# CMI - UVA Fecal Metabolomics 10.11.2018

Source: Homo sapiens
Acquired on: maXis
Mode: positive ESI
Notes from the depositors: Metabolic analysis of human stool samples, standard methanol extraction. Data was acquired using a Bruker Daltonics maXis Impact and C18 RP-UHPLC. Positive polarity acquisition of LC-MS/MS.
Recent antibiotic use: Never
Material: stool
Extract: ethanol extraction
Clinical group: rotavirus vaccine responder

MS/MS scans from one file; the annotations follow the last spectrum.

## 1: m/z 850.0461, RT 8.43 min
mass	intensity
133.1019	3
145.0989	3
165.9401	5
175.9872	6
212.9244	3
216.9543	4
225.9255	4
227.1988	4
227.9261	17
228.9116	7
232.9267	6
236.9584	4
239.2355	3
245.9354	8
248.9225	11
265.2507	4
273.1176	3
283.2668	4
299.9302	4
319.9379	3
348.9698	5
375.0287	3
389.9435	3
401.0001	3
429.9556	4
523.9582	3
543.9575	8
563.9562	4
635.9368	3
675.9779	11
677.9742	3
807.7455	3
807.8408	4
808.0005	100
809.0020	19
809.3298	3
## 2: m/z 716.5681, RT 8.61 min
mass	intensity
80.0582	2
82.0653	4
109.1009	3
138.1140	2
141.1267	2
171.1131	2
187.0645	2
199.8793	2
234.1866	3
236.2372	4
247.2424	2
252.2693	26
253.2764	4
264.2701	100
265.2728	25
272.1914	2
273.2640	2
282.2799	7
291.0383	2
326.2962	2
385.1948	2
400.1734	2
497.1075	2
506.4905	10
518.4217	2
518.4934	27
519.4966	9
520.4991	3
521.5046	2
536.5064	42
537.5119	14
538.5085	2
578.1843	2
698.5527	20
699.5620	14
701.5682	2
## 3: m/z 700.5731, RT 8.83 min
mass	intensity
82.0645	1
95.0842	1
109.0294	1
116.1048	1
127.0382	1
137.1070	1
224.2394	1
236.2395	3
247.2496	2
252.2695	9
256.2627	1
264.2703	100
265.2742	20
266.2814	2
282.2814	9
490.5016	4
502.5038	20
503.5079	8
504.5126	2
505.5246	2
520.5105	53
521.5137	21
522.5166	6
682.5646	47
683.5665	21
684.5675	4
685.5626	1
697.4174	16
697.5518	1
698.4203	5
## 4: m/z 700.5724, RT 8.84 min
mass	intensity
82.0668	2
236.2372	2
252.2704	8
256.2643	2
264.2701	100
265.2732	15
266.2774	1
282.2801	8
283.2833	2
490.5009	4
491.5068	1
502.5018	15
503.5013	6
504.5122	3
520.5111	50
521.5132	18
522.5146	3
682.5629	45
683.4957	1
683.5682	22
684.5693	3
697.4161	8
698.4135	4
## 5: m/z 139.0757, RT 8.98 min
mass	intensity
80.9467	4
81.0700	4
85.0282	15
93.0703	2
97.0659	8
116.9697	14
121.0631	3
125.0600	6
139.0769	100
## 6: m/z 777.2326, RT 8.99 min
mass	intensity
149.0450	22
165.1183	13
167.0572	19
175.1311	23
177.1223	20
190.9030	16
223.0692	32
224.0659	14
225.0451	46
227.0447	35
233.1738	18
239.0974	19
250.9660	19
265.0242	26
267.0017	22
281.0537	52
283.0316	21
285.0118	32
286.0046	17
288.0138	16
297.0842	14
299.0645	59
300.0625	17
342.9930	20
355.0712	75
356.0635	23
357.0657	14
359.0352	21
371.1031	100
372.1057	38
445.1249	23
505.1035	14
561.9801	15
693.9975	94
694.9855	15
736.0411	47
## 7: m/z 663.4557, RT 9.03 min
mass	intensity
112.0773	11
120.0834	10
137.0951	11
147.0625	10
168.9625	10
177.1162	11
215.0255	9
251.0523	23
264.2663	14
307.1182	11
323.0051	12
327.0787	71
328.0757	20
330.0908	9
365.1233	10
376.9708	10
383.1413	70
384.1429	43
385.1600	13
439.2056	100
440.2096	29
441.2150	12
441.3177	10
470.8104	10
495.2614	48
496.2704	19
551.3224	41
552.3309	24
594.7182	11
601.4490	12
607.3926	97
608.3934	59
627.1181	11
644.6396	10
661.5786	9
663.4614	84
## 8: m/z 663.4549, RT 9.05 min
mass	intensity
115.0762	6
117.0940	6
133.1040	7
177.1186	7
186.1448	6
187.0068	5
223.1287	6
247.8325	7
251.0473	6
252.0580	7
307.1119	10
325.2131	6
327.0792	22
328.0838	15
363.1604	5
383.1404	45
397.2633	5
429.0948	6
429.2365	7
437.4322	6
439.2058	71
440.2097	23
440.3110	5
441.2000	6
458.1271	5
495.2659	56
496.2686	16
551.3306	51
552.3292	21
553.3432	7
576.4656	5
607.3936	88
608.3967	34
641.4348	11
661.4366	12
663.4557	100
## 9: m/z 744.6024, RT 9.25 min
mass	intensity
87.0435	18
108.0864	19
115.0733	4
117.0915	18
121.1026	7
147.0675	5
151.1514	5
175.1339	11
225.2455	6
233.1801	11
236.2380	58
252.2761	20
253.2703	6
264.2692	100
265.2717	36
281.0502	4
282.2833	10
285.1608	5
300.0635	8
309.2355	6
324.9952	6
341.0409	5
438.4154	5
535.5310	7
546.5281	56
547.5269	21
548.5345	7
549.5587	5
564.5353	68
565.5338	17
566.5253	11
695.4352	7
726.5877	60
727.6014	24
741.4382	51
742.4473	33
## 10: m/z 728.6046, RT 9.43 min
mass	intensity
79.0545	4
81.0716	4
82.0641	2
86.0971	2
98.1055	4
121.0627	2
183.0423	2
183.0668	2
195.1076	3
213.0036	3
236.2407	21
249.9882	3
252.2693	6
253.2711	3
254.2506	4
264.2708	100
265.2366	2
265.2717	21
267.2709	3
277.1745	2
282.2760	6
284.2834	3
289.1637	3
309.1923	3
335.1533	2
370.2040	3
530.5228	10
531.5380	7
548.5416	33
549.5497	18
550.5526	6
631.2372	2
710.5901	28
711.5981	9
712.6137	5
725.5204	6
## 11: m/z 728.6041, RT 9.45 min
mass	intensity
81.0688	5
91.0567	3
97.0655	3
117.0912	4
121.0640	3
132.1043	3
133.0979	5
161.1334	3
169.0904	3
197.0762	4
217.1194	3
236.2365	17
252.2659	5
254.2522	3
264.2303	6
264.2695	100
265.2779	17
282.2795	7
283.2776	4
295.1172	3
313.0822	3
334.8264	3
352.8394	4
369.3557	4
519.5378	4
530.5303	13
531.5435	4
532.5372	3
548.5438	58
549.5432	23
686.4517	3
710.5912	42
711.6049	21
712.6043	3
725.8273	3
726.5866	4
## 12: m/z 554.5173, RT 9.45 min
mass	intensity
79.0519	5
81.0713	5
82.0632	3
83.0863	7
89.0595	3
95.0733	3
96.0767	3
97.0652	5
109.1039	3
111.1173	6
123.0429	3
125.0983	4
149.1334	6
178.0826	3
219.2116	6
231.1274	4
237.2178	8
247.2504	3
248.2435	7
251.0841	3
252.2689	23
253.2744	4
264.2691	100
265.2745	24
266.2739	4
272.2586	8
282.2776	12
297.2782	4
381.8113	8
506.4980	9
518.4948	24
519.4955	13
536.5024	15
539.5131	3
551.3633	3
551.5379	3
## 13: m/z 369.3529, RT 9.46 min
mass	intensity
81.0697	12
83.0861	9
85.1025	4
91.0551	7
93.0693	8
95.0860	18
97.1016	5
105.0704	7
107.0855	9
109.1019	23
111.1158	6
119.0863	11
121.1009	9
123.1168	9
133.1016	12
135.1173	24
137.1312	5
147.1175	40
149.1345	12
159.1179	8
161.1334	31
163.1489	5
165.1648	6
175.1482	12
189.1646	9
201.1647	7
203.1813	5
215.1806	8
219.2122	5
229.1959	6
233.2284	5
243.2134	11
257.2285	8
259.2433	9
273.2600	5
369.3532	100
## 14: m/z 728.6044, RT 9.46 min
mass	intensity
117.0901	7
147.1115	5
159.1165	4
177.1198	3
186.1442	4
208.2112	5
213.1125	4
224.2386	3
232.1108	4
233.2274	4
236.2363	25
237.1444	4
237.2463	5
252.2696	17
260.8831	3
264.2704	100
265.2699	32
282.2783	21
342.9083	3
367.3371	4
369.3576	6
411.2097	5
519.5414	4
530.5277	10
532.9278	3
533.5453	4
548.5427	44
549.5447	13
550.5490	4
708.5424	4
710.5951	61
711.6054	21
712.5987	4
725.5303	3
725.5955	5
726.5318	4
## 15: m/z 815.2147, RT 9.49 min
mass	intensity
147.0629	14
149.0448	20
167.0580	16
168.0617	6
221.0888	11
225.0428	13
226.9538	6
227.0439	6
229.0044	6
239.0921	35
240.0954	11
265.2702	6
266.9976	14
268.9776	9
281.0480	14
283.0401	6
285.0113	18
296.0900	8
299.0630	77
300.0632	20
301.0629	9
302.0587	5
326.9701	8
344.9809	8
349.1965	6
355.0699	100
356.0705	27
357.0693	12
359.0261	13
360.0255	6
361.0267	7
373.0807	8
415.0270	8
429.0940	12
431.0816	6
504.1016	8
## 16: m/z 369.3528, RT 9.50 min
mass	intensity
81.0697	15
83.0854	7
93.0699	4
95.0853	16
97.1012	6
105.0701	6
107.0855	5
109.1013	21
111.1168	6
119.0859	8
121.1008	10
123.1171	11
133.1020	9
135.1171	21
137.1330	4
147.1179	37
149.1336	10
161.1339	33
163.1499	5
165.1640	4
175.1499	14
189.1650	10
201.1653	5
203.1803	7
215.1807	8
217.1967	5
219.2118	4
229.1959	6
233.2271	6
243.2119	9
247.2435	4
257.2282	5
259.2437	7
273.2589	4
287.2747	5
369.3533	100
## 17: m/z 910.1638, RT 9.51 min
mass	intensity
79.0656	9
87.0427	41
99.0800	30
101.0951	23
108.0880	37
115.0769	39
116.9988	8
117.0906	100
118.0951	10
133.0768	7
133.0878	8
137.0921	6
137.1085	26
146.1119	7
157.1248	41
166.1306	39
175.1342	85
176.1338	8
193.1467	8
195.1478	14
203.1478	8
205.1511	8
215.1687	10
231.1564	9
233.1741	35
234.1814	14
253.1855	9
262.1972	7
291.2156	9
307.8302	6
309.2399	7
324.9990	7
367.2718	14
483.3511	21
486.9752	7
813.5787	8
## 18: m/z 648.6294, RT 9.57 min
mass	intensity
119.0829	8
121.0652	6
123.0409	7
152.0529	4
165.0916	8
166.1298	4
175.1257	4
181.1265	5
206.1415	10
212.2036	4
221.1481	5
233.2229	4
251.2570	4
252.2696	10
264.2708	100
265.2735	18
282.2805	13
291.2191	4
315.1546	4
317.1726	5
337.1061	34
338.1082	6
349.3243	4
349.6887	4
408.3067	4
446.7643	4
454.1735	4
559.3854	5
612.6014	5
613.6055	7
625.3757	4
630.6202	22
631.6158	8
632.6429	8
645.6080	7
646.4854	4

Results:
1 (850.0461): No confident match or formula.
2 (716.5681): C40H77NO9, [M+H]+: HexCer 34:1;O3 or an isomer (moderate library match). Only the total of carbons and double bonds is known. Belongs to hexosylceramide.
3 (700.5731): Fragments: 682.5646 C40H76NO7+, 520.5105 C34H66NO2+, 264.2703 C18H34N+, 252.2695 C17H34N+. Fragments are those of a hexosylceramide. Mass fits HexCer 18:1;O2/16:0, C40H77NO8, as [M+H]+.
4 (700.5724): Assigned ions: 682.5629 C40H76NO7+, 520.5111 C34H66NO2+, 502.5018 C34H64NO+, 264.2701 C18H34N+. Head-group and chain ions give hexosylceramide: HexCer 18:1;O2/16:0, C40H77NO8, [M+H]+.
5 (139.0757): Assigned ions: 125.0600 C7H9O2+, 97.0659 C6H9O+, 93.0703 C7H9+, 85.0282 C4H5O2+, 81.0700 C6H9+. C8H11O2+; most likely C8H10O2 as [M+H]+. No structure assigned. Estimated probability 0.93.
Ranked candidates for C8H10O2 [M+H]+: 3-Acetyl-2,5-dimethylfuran, CC(=O)c1cc(C)oc1C, p=33% | 6-methyl-4-methylidene-1,3-dioxocine, C=C1C=C(C)C=COCO1, p=5% | 1,5-dimethyl-7-oxabicyclo[2.2.1]hept-5-en-2-one, CC1=CC2(C)OC1CC2=O, p=5% | 1,3-dimethyl-2-oxabicyclo[4.1.0]hept-3-en-5-one, CC1=CC(=O)C2CC2(C)O1, p=3% | other, p=54%
6 (777.2326): Unassigned.
7 (663.4557): No confident match or formula.
8 (663.4549): Level 3: C42H63O4P | [M+H]+ | Tris(2,4-di-tert-butylphenyl)phosphate or isomer | CC(C)(C)c1ccc(OP(=O)(Oc2ccc(C(C)(C)C)cc2C(C)(C)C)Oc2ccc(C(C)(C)C)cc2C(C)(C)C)c(C(C)(C)C)c1
9 (744.6024): [M+H]+ of HexCer 36:1;O3, C42H81NO9.
10 (728.6046): Fragment formulas: 548.5416 C36H70NO2+, 264.2708 C18H34N+. hexosylceramide; HexCer 18:1;O2/18:0; C42H81NO8; [M+H]+.
11 (728.6041): Head-group and chain ions give hexosylceramide: HexCer 18:1;O2/18:0, C42H81NO8, [M+H]+.
12 (554.5173): C34H68NO4+; most likely C34H67NO4 as [M+H]+. No structure assigned.
13 (369.3529): Assigned ions: 161.1334 C12H17+, 147.1175 C11H15+, 135.1173 C10H15+, 109.1019 C8H13+. The ion is C27H45+. Class: Steroids and steroid derivatives. Estimated probability 1.00.
14 (728.6044): Lipid: HexCer 18:1;O2/18:0 (C42H81NO8, [M+H]+). Double-bond positions are not determined.
15 (815.2147): Unassigned.
16 (369.3528): Peaks explained: 161.1339 C12H17+, 147.1179 C11H15+, 135.1171 C10H15+, 109.1013 C8H13+, 95.0853 C7H11+, 81.0697 C6H9+. The ion is C27H45+. Class: Steroids and steroid derivatives. Estimated probability 1.00.
17 (910.1638): No annotation.
18 (648.6294): Fragment formulas: 630.6202 C42H80NO2+, 264.2708 C18H34N+. [M+H]+ of Cer 18:1;O2/24:1, C42H81NO3 (rule-based lipid annotation).
